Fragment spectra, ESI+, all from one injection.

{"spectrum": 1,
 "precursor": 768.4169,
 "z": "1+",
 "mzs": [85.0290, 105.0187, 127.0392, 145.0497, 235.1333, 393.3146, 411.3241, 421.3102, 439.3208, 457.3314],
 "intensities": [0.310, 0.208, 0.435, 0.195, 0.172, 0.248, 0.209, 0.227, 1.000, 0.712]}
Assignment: Fragment formulas: 457.3314 C29H45O4+, 439.3208 C29H43O3+. CC1(C)CCC2(C(=O)O)CCC3(C)C(=CCC4C5(C)CC(O)C(O)C(C)(C(=O)OC6OC(COC(=O)CC(=O)O)C(O)C(O)C6O)C5CCC43C)C2C1 or a close isomer (C39H58O14, [M+NH4]+). (p = 0.91). tR 6.1 min.
Ranked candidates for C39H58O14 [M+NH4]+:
  CC1(C)CCC2(C(=O)O)CCC3(C)C(=CCC4C5(C)CC(O)C(O)C(C)(C(=O)OC6OC(COC(=O)CC(=O)O)C(O)C(O)C6O)C5CCC43C)C2C1 0.48
  none of these 0.52

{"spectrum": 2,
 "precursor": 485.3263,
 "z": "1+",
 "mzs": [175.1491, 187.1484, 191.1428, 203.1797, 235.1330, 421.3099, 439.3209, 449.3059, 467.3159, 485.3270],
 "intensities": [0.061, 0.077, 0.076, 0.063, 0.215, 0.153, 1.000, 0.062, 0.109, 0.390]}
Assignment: Ion formula C30H45O5+; adduct and structure open. Possibly formed in the source. (p = 1.00). tR 6.1 min.

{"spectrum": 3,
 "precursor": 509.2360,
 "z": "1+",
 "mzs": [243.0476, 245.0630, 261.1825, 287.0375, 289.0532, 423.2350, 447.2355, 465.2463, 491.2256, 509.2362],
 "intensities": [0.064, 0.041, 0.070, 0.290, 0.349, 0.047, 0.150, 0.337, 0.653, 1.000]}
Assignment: Main product ions: 491.2256 C24H36NaO9+, 289.0532 C9H14NaO9+. Likely formula C24H38O10 ([M+Na]+, ion C24H38NaO10+). (p = 0.99). tR 6.1 min.

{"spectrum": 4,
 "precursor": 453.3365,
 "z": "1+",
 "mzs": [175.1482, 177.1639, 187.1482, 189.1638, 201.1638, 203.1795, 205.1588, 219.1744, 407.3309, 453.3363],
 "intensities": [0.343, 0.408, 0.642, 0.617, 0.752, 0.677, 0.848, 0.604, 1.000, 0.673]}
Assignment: Peaks explained: 407.3309 C29H43O+, 205.1588 C14H21O+, 203.1795 C15H23+, 201.1638 C15H21+. Ion formula C30H45O3+; adduct and structure open. Class: Prenol lipids. (p = 1.00). tR 6.1 min.

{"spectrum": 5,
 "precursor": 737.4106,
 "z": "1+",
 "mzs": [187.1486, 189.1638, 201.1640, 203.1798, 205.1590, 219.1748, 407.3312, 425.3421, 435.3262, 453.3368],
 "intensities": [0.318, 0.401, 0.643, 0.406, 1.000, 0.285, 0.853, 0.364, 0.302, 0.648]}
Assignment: Fragments: 407.3312 C29H43O+, 205.1590 C14H21O+. Likely formula C39H60O13 ([M+H]+, ion C39H61O13+). (p = 0.99). tR 6.1 min.

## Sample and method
Species: Monarda punctata
Mass spectrometer: Orbitrap Fusion
This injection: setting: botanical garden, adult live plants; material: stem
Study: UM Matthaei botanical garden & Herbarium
Keywords: Plant peptides
